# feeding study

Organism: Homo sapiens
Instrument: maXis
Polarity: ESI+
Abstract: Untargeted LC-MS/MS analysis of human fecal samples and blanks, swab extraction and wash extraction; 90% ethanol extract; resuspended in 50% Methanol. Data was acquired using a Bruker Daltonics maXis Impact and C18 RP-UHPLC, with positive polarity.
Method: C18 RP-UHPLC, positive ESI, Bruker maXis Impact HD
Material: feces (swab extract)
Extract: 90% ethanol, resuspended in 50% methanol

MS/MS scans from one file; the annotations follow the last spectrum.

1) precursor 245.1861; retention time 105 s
LOW (<5%)	95.084 99.080 102.095 123.078 124.084 139.076 156.080 157.020 159.040 163.038 169.085 175.025
MID (5-25%)	69.071 84.959 87.099 109.066 [C7H9O+] 132.102 [C6H14NO2+] 223.980
HIGH (>25%)	86.096 [C5H12N+]
2) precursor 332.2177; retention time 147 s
LOW (<5%)	101.072 [C4H9N2O+] 123.079 152.105 [C9H14NO+] 269.191
MID (5-25%)	84.081 [C5H10N+] 86.096 [C5H12N+] 98.096 [C6H12N+] 110.096 [C7H12N+] 116.071 [C5H10NO2+] 127.123 [C7H15N2+] 137.060 [C8H9O2+] 144.102 [C7H14NO2+] 155.118 [C8H15N2O+] 167.070 [C9H11O3+] 174.131 181.084 [C10H13O3+] 201.122 [C9H17N2O3+] 239.989
HIGH (>25%)	173.127 [C8H17N2O2+] 187.144 [C9H19N2O2+]
3) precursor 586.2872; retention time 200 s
LOW (<5%)	129.103 190.049 198.092 215.133 219.079 244.079 262.090 311.146
MID (5-25%)	116.069 [C5H10NO2+] 151.086 [C8H11N2O+] 169.097 [C8H13N2O2+] 197.092 214.127 215.084 233.098 243.077 310.175 347.182 374.174
HIGH (>25%)	213.122 [C10H17N2O3+] 261.091 346.179
4) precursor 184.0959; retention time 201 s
LOW (<5%)	79.054 [C6H7+] 80.049 [C5H6N+] 96.044 [C5H6NO+ (loss of C4H8O2)] 105.044 107.072 120.078 136.076 [C8H10NO+ (loss of CH4O2)] 166.083
MID (5-25%)	81.057 93.070 [C7H9+ (loss of C2H5NO3)] 94.064 [C6H8N+ (loss of C3H6O3)] 96.080 [C6H10N+ (loss of C3H4O3)] 97.062 [C6H9O+ (loss of C3H5NO2)] 97.967 109.052 110.096 [C7H12N+ (loss of C2H2O3)] 121.064 [C8H9O+ (loss of CH5NO2)] 123.079 125.081 138.092 [C8H12NO+ (loss of CH2O2)]
HIGH (>25%)	110.059 [C6H8NO+ (loss of C3H6O2)] 124.075 [C7H10NO+ (loss of C2H4O2)]
5) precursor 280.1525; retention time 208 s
LOW (<5%)	110.070 165.090 [C10H13O2+] 176.081 192.139 [C12H18NO+ (loss of C3H4O3)] 236.164 [C14H22NO2+ (loss of CO2)]
MID (5-25%)	86.095 [C5H12N+] 120.080 [C8H10N+] 124.046 143.085 [C11H11+] 145.064 [C10H9O+] 161.058 [C10H9O2+] 171.080 [C12H11O+] 189.090 [C12H13O2+ (loss of C3H9NO2)] 205.106 217.120 [C14H17O2+ (loss of CH5NO2)] 218.153 [C14H20NO+ (loss of CH2O3)] 220.133 [C13H18NO2+ (loss of C2H4O2)] 235.150 280.152 [precursor]
HIGH (>25%)	123.043 [C7H7O2+] 151.074 [C9H11O2+] 234.147 [C14H20NO2+ (loss of CH2O2)]
6) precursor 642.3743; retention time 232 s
MID (5-25%)	86.095 [C5H12N+] 101.070 [C4H9N2O+] 136.074 [C8H10NO+] 196.143 [C10H18N3O+] 197.128 [C10H17N2O2+] 215.137 [C10H19N2O3+] 225.122 [C11H17N2O3+] 243.147 [C15H19N2O+] 308.158 329.146 439.259 457.282
HIGH (>25%)	187.105 [C8H15N2O3+] 213.121 [C10H17N2O3+] 214.152 242.147 [C11H20N3O3+] 307.170 325.184 326.170 343.192 438.263 456.276
7) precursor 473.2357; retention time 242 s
MID (5-25%)	86.095 [C5H12N+] 98.058 [C5H8NO+] 104.051 [C4H10NS+] 116.069 [C5H10NO2+] 124.073 147.064 174.056 180.099 [C10H14NO2+] 189.102 [C11H13N2O+] 199.086 206.079 [C11H12NO3+] 218.099 227.084 229.151 [C11H21N2O3+] 246.096 303.165 307.127 330.179 331.173
HIGH (>25%)	146.061 217.098 245.091
8) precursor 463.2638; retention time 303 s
MID (5-25%)	109.100 [C8H13+] 121.100 [C9H13+] 123.079 145.099 [C11H13+] 147.115 [C11H15+] 159.115 [C12H15+] 161.129 166.084 173.130 [C13H17+] 177.125 [C12H17O+] 180.101 185.129 [C14H17+] 191.141 [C13H19O+] 199.146 [C15H19+] 256.211 274.222 319.221 [C20H31O3+] 343.164 460.302 463.260
HIGH (>25%)	255.208 [C19H27+] 273.219 [C19H29O+]

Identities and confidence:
1 (245.1861): Likely formula C12H24N2O3 ([M+H]+, ion C12H25N2O3+).
Structure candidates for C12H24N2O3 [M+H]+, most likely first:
  6% Isoleucylisoleucine, CCC(C)C(N)C(=O)NC(C(=O)O)C(C)CC
  5% Leucylleucine, CC(C)CC(N)C(=O)NC(CC(C)C)C(=O)O
  5% H-Leu-Ile-OH, CCC(C)C(NC(=O)C(N)CC(C)C)C(=O)O
  4% H-Ile-Leu-OH, CCC(C)C(N)C(=O)NC(CC(C)C)C(=O)O
  80% other
2 (332.2177): Likely formula C15H29N3O5 ([M+H]+, ion C15H30N3O5+).
3 (586.2872): Likely formula C26H43N5O8S ([M+H]+, ion C26H44N5O8S+). Likely class: Polypeptides.
4 (184.0959): Likely formula C9H13NO3 ([M+H]+, ion C9H14NO3+).
5 (280.1525): The ion is C15H22NO4+.
6 (642.3743): Likely formula C29H51N7O9 ([M+H]+, ion C29H52N7O9+).
7 (473.2357): Likely formula C21H36N4O6S ([M+H]+, ion C21H37N4O6S+).
Structure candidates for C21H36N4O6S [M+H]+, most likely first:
  9% CCC(C)C(NC(=O)C(C)NC(=O)C(CCSC)NC(C)=O)C(=O)N1CCCC1C(=O)O (in silico)
  5% CSCCC(NC(C)=O)C(=O)NC(C)C(=O)NC(CC(C)C)C(=O)N1CCCC1C(=O)O (in silico)
  86% other
8 (463.2638): The ion is C26H39O7+.
